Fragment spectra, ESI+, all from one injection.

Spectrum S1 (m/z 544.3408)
544.339 [1000] [C28H51NO7P+ (precursor)] 542.607 [17] 542.324 [11] 526.330 [162] [C28H49NO6P+ (loss of H2O)] 485.255 [21] 483.250 [9] 258.110 [10] 184.073 [339] [C5H15NO4P+] 125.000 [16] [C2H6O4P+] 104.108 [58] [C5H14NO+] 86.097 [10]
Annotation: Fragments are those of a lysophosphatidylcholine. Mass fits LPC 20:4, C28H50NO7P, as [M+H]+. The chain is known only by its carbons and double bonds. RT = 81 s

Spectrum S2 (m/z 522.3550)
522.357 [1000] [C26H53NO7P+ (precursor)] 520.698 [33] 504.346 [347] [C26H51NO6P+ (loss of H2O)] 454.295 [12] 445.273 [22] [C23H42O6P+ (loss of C3H11NO)] 339.291 [48] [C21H39O3+] 258.111 [27] 184.073 [421] [C5H15NO4P+] 166.062 [9] 125.000 [35] [C2H6O4P+] 104.107 [83] [C5H14NO+] 86.097 [21] [C5H12N+]
Annotation: Fragments are those of a lysophosphatidylcholine. Mass fits LPC 18:1, C26H52NO7P, as [M+H]+. RT = 102 s

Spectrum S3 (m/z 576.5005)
576.498 [804] [C36H66NO4+ (precursor)] 559.472 [1000] [C36H63O4+ (loss of NH3)] 541.463 [141] [C36H61O3+ (loss of H2O + NH3)] 523.455 [43] 464.375 [241] [C28H50NO4+] 447.346 [69] [C28H47O4+] 429.369 [34] 429.330 [32] 429.241 [273] 391.286 [65] [C24H39O4+] 375.324 [32] 279.232 [996] [C18H31O2+] 261.220 [33] 243.209 [33] 209.154 [43] [C13H21O2+] 173.131 [31] 149.022 [57] [C8H5O3+] 137.133 [38]
Annotation: Ion formula C36H66NO4+; adduct and structure open. Confidence 1.00. RT = 244 s

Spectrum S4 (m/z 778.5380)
778.540 [1000] [C44H77NO8P+ (precursor)] 776.057 [6] 740.552 [22] 740.516 [12] 711.537 [8] 704.526 [319] 595.466 [8] 505.409 [7] 489.400 [7] 431.379 [24] 352.358 [11] 184.073 [282] [C5H15NO4P+]
Annotation: [M+H]+ of PC 36:6, C44H76NO8P (rule-based lipid annotation). Only the total of carbons and double bonds is known. RT = 325 s

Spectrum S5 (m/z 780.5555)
780.555 [1000] [C44H79NO8P+ (precursor)] 778.542 [170] 778.067 [7] 740.547 [5] 704.527 [30] [C38H75NO8P+ (loss of C6H4)] 184.073 [198] [C5H15NO4P+]
Annotation: Level 3: PC 36:5 | C44H78NO8P | [M+H]+. Sum composition; the individual chains are not resolved. RT = 325 s

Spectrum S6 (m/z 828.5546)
828.554 [1000] [C46H80NNaO8P+ (precursor)] 825.914 [7] 810.593 [84] 770.572 [29] 769.481 [186] [C43H71NaO8P+ (loss of C3H9N)] 645.487 [159] 623.507 [17] 184.073 [15] 146.981 [7]
Annotation: C46H80NNaO8P+; most likely C46H80NO8P as [M+Na]+. No structure assigned. Class: Glycerophospholipids. Confidence 0.91. RT = 364 s

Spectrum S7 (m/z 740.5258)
740.523 [786] [C41H75NO8P+ (precursor)] 722.517 [40] 692.561 [57] 599.503 [1000] [C39H67O4+] 313.274 [136] [C19H37O3+]
Annotation: PE 36:4, C41H74NO8P, [M+H]+; phosphatidylethanolamine by its class-specific fragments. RT = 377 s

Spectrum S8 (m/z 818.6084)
818.600 [1000] [C48H85NO7P+ (precursor)] 809.592 [10] 807.569 [12] 806.570 [30] 785.586 [11] 784.592 [22] 783.575 [444] 782.571 [65] 778.581 [16] 768.583 [14] 760.578 [23] 759.494 [29] 731.607 [18] [C46H84O4P+ (loss of C2HNO3)] 635.500 [23] 579.533 [17] 185.076 [24] 184.073 [222] [C5H15NO4P+]
Annotation: Lipid: PC O-40:7 (C48H84NO7P, [M+H]+). Only the total of carbons and double bonds is known. RT = 384 s

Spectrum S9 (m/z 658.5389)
658.538 [1000] [C41H72NO5+ (precursor)] 641.510 [483] [C41H69O5+ (loss of NH3)] 623.502 [674] [C41H67O4+ (loss of H2O + NH3)] 478.393 [160] 449.339 [231] 366.263 [128] [C21H36NO4+] 359.257 [83] [C23H35O3+] 339.291 [443] 337.275 [263] [C21H37O3+] 337.211 [39] 313.274 [81] [C19H37O3+] 311.255 [125] [C19H35O3+] 301.142 [488] [C18H21O4+] 287.237 [40] [C20H31O+] 285.222 [150] [C20H29O+] 267.213 [79] 201.165 [60] 135.115 [39]
Annotation: Ion formula C41H72NO5+; adduct and structure open. Class: Glycerolipids. Confidence 1.00. RT = 439 s

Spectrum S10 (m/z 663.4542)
663.454 [1000] [C42H64O4P+ (precursor)] 661.342 [8] 615.496 [45] 607.391 [322] [C38H56O4P+ (loss of C4H8)] 599.509 [11] 551.329 [238] [C34H48O4P+] 550.630 [40] 495.266 [223] [C30H40O4P+] 439.203 [65] [C26H32O4P+] 383.140 [19] [C22H24O4P+]
Annotation: Neutral formula C42H63O4P ([M+H]+); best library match Tris(2,4-di-tert-butylphenyl)phosphate, SMILES C(C)(C)(C)c1ccc(OP(=O)(Oc2ccc(C(C)(C)C)cc2C(C)(C)C)Oc2ccc(C(C)(C)C)cc2C(C)(C)C)c(C(C)(C)C)c1. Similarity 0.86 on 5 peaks. RT = 454 s

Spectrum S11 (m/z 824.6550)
824.656 [1000] [C48H91NO7P+ (precursor)] 822.031 [7] 814.682 [26] 813.686 [106] 777.600 [5] 776.590 [26] [C46H83NO6P+ (loss of C2H8O)] 765.598 [41] 652.602 [12] [C44H78NO2+] 641.604 [21] 641.513 [87] 601.522 [7] [C39H69O4+] 184.073 [137] [C5H15NO4P+]
Annotation: ether phosphatidylcholine; PC O-40:4; C48H90NO7P; [M+H]+. Sum composition; the individual chains are not resolved. RT = 465 s

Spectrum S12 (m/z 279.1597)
279.159 [127] [C16H23O4+ (precursor)] 205.085 [176] [C12H13O3+ (loss of C4H10O)] 149.023 [1000] [C8H5O3+] 121.028 [104] [C7H5O2+]
Annotation: C16H23O4+; most likely C16H22O4 as [M+H]+. No structure assigned. Confidence 0.92. RT = 474 s.
Candidates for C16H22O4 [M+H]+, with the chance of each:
- Octyl hydrogen phthalate, CCCCCCCCOC(=O)c1ccccc1C(=O)O: 0.30
- Dibutyl phthalate, CCCCOC(=O)c1ccccc1C(=O)OCCCC: 0.11
- Diisobutyl phthalate, CC(C)COC(=O)c1ccccc1C(=O)OCC(C)C: 0.04
- Butyl isobutyl phthalate, CCCCOC(=O)c1ccccc1C(=O)OCC(C)C: 0.04
- not listed: 0.51

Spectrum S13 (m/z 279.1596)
279.160 [142] [C16H23O4+ (precursor)] 205.086 [180] [C12H13O3+ (loss of C4H10O)] 149.823 [21] 149.023 [1000] [C8H5O3+] 121.029 [118] [C7H5O2+] 57.073 [23]
Annotation: C16H23O4+; most likely C16H22O4 as [M+H]+. No structure assigned. Confidence 0.96. RT = 504 s.
Candidates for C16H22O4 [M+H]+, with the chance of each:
- Octyl hydrogen phthalate, CCCCCCCCOC(=O)c1ccccc1C(=O)O: 0.46
- Dibutyl phthalate, CCCCOC(=O)c1ccccc1C(=O)OCCCC: 0.12
- Diisobutyl phthalate, CC(C)COC(=O)c1ccccc1C(=O)OCC(C)C: 0.03
- not listed: 0.39

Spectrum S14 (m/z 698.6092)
698.609 [705] [C45H80NO4+ (precursor)] 682.669 [29] 682.592 [32] 663.572 [146] [C45H75O3+ (loss of H2O + NH3)] 645.549 [485] 369.352 [1000] [C27H45+] 295.226 [122] [C18H31O3+] 277.216 [26] 161.132 [27] 147.116 [25]
Annotation: C45H80NO4+; most likely C45H76O4 as [M+NH4]+. No structure assigned. Confidence 0.96. RT = 508 s

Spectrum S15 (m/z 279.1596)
279.160 [138] [C16H23O4+ (precursor)] 205.086 [180] [C12H13O3+ (loss of C4H10O)] 149.823 [30] 149.023 [1000] [C8H5O3+] 121.029 [133] [C7H5O2+] 57.072 [26]
Annotation: C16H23O4+; most likely C16H22O4 as [M+H]+. No structure assigned. Class: Benzene and substituted derivatives. Confidence 0.96. RT = 515 s.
Candidates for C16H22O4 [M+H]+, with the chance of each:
- Octyl hydrogen phthalate, CCCCCCCCOC(=O)c1ccccc1C(=O)O: 0.30
- Dibutyl phthalate, CCCCOC(=O)c1ccccc1C(=O)OCCCC: 0.19
- Diisobutyl phthalate, CC(C)COC(=O)c1ccccc1C(=O)OCC(C)C: 0.04
- not listed: 0.47

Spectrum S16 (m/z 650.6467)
650.646 [290] [C42H84NO3+ (precursor)] 647.565 [34] 634.283 [33] 632.634 [1000] [C42H82NO2+ (loss of H2O)] 630.625 [27] 614.625 [319] [C42H80NO+ (loss of 2 H2O)] 607.569 [35] 602.625 [91] [C41H80NO+ (loss of CH4O2)] 368.389 [43] [C24H50NO+] 282.279 [157] [C18H36NO+] 264.268 [466] [C18H34N+] 252.268 [97] [C17H34N+]
Annotation: Head-group and chain ions give ceramide: Cer 18:1;O2/24:0, C42H83NO3, [M+H]+. RT = 531 s

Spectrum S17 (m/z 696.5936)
696.597 [742] [C45H78NO4+ (precursor)] 692.702 [101] 692.590 [114] 684.617 [766] 678.676 [84] 647.460 [216] 581.544 [190] 495.444 [82] 467.410 [1000] [C29H55O4+] 439.377 [626] [C27H51O4+] 423.350 [46] 414.270 [128] 413.264 [85] 397.332 [60] [C24H45O4+] 370.357 [42] 369.350 [513] [C27H45+] 311.220 [85] [C18H31O4+] 293.209 [69] [C18H29O3+]
Annotation: C45H78NO4+; most likely C45H74O4 as [M+NH4]+. No structure assigned. Confidence 0.92. RT = 541 s

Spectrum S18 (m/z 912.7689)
912.766 [1000] [C57H102NO7+ (precursor)] 895.742 [312] [C57H99O7+ (loss of NH3)] 877.731 [496] [C57H97O6+ (loss of H2O + NH3)] 869.724 [859] [C55H97O7+ (loss of C2H5N)] 786.653 [229] [C49H88NO6+] 621.489 [78] 615.500 [149] [C39H67O5+] 613.483 [208] [C39H65O5+] 601.520 [106] [C39H69O4+] 599.499 [52] [C39H67O4+] 597.482 [63] [C39H65O4+] 589.484 [44] [C37H65O5+] 577.520 [130] [C37H69O4+] 575.504 [267] [C37H67O4+] 551.503 [32] 549.490 [23] 285.221 [31] 277.216 [38] [C18H29O2+]
Annotation: Ion formula C57H102NO7+; adduct and structure open. Confidence 0.93. RT = 550 s

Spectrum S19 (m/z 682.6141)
682.610 [288] [C45H80NO3+ (precursor)] 665.476 [29] 647.560 [27] 609.396 [25] 385.349 [43] [C27H45O+] 369.354 [1000] [C27H45+] 367.340 [103] 297.245 [55] 279.224 [22] 259.237 [26] 243.210 [30] 215.179 [28] 189.167 [24] 175.149 [22] 161.130 [54] 149.133 [27] 147.115 [45] [C11H15+] 135.116 [48] [C10H15+]
Annotation: Lipid CE 18:2;O (C45H76O3, [M+NH4]+); chains and positions are not fixed. Confidence 0.95. RT = 589 s

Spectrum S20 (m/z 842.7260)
842.724 [1000] [C53H96NO6+ (precursor)] 830.728 [125] 825.699 [126] [C53H93O6+ (loss of NH3)] 625.521 [30] [C41H69O4+] 601.520 [51] [C39H69O4+] 599.505 [38] [C39H67O4+] 597.490 [58] [C39H65O4+] 575.504 [161] [C37H67O4+] 573.489 [43] [C37H65O4+] 571.474 [58] [C37H63O4+] 569.457 [98] [C37H61O4+] 549.491 [52] 547.474 [58] [C35H63O4+] 545.458 [68] [C35H61O4+] 543.442 [50] [C35H59O4+] 523.472 [61] [C33H63O4+] 521.457 [245] [C33H61O4+] 287.237 [23] [C20H31O+]
Annotation: Ion formula C53H96NO6+; adduct and structure open. Confidence 0.98. RT = 589 s

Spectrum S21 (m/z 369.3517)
369.352 [1000] [C27H45+ (precursor)] 287.274 [84] [C21H35+ (loss of C6H10)] 259.242 [100] [C19H31+] 257.227 [88] [C19H29+] 243.211 [121] [C18H27+] 233.226 [79] [C17H29+] 215.179 [114] [C16H23+] 203.179 [84] [C15H23+] 189.164 [83] [C14H21+] 175.148 [150] [C13H19+] 161.132 [303] [C12H17+] 149.132 [120] [C11H17+] 147.117 [281] [C11H15+] 135.117 [171] [C10H15+] 133.101 [83] [C10H13+] 109.101 [80] [C8H13+] 95.086 [75] [C7H11+] 81.071 [68] [C6H9+]
Annotation: Ion formula C27H45+; adduct and structure open. Class: Steroids and steroid derivatives. May be an in-source fragment. Confidence 1.00. RT = 630 s

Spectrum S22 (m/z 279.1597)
279.159 [146] [C16H23O4+ (precursor)] 205.086 [177] [C12H13O3+ (loss of C4H10O)] 150.008 [32] 149.822 [76] 149.023 [1000] [C8H5O3+] 121.029 [158] [C7H5O2+] 65.040 [23] 57.072 [32]
Annotation: C16H23O4+; most likely C16H22O4 as [M+H]+. No structure assigned. Confidence 0.96. RT = 671 s.
Candidates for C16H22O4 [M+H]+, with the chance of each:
- Octyl hydrogen phthalate, CCCCCCCCOC(=O)c1ccccc1C(=O)O: 0.46
- Dibutyl phthalate, CCCCOC(=O)c1ccccc1C(=O)OCCCC: 0.17
- Diisobutyl phthalate, CC(C)COC(=O)c1ccccc1C(=O)OCC(C)C: 0.04
- not listed: 0.33

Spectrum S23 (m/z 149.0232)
149.023 [1000] [C8H5O3+ (precursor)] 121.028 [436] [C7H5O2+ (loss of CO)] 98.038 [11] 65.040 [279]
Annotation: Ion formula C8H5O3+; adduct and structure open. Confidence 1.00. RT = 1074 s

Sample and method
Method: QTOF positive mode
Run type: pooled QC
Dataset: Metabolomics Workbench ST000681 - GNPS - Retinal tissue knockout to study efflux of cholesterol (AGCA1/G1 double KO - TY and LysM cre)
